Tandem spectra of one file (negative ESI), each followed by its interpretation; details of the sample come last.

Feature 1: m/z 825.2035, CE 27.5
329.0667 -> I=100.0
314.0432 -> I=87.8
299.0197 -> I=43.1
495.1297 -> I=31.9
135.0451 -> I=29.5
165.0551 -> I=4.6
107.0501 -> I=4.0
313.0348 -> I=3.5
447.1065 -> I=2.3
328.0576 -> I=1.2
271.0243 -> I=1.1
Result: No annotation.

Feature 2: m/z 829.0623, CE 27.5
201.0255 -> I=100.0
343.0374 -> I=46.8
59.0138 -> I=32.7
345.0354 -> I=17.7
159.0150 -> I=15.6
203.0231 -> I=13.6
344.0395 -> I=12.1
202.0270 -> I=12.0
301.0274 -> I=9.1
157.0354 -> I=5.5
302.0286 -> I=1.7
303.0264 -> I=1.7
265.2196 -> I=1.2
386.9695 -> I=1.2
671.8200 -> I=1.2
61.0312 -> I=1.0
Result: No confident match or formula.

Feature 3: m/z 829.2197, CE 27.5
605.1515 -> I=100.0 (C28H29O15-)
829.2195 -> I=91.9 (C39H41O20- (precursor))
313.0354 -> I=71.1 (C16H9O7-)
329.0667 -> I=49.0 (C17H13O7-)
314.0432 -> I=48.4 (C16H10O7-•)
164.0478 -> I=41.1 (C9H8O3-•)
328.0586 -> I=29.6 (C17H12O7-•)
149.0243 -> I=20.4 (C8H5O3-)
299.0196 -> I=12.3
223.0616 -> I=11.7 (C11H11O5-)
190.0272 -> I=11.1 (C10H6O4-•)
315.0513 -> I=11.1 (C16H11O7-)
575.1046 -> I=10.9 (C26H23O15-)
327.0507 -> I=10.3 (C17H11O7-)
205.0512 -> I=8.9 (C11H9O4-)
590.1294 -> I=6.7
285.0403 -> I=5.7 (C15H9O6-)
271.0247 -> I=2.3
147.0450 -> I=2.2
343.0453 -> I=2.2
179.0715 -> I=2.1
623.1584 -> I=2.1
208.0380 -> I=1.8
209.0458 -> I=1.7
475.0880 -> I=1.7
317.0655 -> I=1.4
150.0312 -> I=1.3
339.1236 -> I=1.3
Result: Ion C39H41O20-, likely [M-H]- of C39H42O20; structure open.

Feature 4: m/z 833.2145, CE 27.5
161.0243 -> I=100.0 (C9H5O3-)
833.2145 -> I=59.8 (C38H41O21- (precursor))
179.0348 -> I=15.5 (C9H7O4-)
133.0294 -> I=12.8 (C8H5O2-)
135.0451 -> I=8.4 (C8H7O2-)
671.1848 -> I=2.9
59.0137 -> I=2.0
323.0739 -> I=1.4
365.0878 -> I=1.2
305.0658 -> I=1.1
221.0458 -> I=1.0
251.0564 -> I=1.0
Result: Ion C38H41O21-, likely [M-H]- of C38H42O21; structure open. Likely class: Carboxylic acids and derivatives.
Possible structures for C38H42O21 [M-H]- (probability): CC(=O)OCC1OC(OC2(COC(C)=O)OC(COC(=O)C=Cc3ccc(O)c(O)c3)C(O)C2OC(=O)C=Cc2ccc(O)c(O)c2)C(OC(C)=O)C(O)C1OC(C)=O (in silico) (0.13); CC(=O)OCC1OC(OC2(COC(C)=O)OC(COC(=O)C=Cc3ccc(O)c(O)c3)C(O)C2OC(=O)C=Cc2ccc(O)c(O)c2)C(OC(C)=O)C(OC(C)=O)C1O (in silico) (0.06); not listed (0.81)

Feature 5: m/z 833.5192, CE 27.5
833.5189 -> I=100.0 (C43H78O13P- (precursor))
255.2329 -> I=57.7 (C16H31O2-)
279.2330 -> I=52.9 (C18H31O2-)
241.0120 -> I=23.3 (C6H10O8P-)
78.9590 -> I=20.7 (O3P-)
152.9957 -> I=14.6 (C3H6O5P-)
96.9696 -> I=5.6 (H2O4P-)
223.0014 -> I=4.5 (C6H8O7P-)
259.0212 -> I=2.8
315.0490 -> I=1.6
391.2253 -> I=1.5
256.2363 -> I=0.6
Result: Head-group and chain ions give phosphatidylinositol: PI 16:0_18:2, C43H79O13P, [M-H]-. Double-bond positions are not determined.

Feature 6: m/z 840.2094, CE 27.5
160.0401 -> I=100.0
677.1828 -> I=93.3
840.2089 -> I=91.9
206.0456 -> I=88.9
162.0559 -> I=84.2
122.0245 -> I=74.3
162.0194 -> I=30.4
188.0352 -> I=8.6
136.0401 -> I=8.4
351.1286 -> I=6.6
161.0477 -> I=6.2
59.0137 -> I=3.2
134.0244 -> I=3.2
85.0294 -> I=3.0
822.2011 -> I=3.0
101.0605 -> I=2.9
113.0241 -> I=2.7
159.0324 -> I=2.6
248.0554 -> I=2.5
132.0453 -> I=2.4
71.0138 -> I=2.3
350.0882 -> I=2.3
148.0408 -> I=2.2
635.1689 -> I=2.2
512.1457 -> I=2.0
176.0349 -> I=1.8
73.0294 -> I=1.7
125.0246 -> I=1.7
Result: No annotation.

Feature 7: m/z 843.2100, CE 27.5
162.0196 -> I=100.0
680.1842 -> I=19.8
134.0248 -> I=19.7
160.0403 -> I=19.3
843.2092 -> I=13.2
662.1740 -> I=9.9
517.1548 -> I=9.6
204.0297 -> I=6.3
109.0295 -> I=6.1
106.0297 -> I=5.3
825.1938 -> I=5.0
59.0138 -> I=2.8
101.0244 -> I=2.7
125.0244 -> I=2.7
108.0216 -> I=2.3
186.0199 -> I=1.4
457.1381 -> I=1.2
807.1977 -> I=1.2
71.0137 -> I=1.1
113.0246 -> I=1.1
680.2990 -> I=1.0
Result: No annotation.

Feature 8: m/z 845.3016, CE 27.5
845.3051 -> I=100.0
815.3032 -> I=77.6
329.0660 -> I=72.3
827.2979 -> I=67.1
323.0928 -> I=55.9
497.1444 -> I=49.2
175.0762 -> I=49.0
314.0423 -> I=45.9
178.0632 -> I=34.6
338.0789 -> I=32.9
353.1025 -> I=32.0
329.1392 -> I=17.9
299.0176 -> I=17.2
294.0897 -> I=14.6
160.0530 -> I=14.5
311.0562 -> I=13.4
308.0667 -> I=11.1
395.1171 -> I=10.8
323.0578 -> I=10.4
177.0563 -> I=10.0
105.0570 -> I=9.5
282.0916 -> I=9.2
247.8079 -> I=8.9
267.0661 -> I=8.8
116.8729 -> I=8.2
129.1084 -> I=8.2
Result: No annotation.

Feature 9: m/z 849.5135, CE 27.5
849.5133 -> I=100.0 (C43H78O14P- (precursor))
255.2328 -> I=46.4 (C16H31O2-)
241.0120 -> I=29.1 (C6H10O8P-)
295.2277 -> I=26.7 (C18H31O3-)
78.9590 -> I=20.9 (O3P-)
277.2178 -> I=15.7 (C18H29O2-)
152.9958 -> I=13.5 (C3H6O5P-)
195.1388 -> I=10.3 (C12H19O2-)
171.1025 -> I=8.6 (C9H15O3-)
96.9695 -> I=5.9 (H2O4P-)
223.0017 -> I=5.3 (C6H8O7P-)
279.2316 -> I=1.7
240.9876 -> I=1.4
222.1036 -> I=1.3
259.0219 -> I=1.3
297.0373 -> I=1.1
526.3597 -> I=1.1
138.9080 -> I=1.0
162.1644 -> I=1.0
70.9138 -> I=0.9
99.1024 -> I=0.9
Result: Lipid PI 34:2;O (C43H79O14P, [M-H]-); chains and positions are not fixed.

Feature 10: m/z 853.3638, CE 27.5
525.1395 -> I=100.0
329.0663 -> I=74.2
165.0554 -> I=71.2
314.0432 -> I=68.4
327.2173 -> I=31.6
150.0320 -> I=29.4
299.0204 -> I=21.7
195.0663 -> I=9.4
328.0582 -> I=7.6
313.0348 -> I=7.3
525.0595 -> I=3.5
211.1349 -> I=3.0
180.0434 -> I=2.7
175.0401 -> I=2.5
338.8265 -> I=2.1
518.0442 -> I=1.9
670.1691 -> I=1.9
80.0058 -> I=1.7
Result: Unassigned.

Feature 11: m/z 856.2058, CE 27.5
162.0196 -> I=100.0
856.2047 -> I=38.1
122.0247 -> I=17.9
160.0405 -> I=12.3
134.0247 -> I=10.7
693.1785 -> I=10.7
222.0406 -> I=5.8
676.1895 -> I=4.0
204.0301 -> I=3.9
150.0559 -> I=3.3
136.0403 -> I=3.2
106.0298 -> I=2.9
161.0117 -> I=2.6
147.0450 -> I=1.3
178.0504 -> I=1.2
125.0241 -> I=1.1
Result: No annotation.

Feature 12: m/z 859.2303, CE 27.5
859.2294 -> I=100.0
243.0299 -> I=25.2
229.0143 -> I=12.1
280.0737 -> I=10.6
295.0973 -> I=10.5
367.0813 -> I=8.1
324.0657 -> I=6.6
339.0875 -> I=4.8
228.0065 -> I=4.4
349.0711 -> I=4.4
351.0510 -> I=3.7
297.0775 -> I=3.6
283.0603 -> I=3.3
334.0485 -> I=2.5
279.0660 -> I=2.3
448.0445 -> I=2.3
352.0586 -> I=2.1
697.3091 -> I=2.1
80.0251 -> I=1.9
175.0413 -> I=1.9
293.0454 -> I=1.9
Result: No confident match or formula.

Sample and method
Species named by the depositors: Oryza sativa
Instrument: Q Exactive
Project: Reference metabolome of Oryza sativa, several tissues, redundant spectra removed
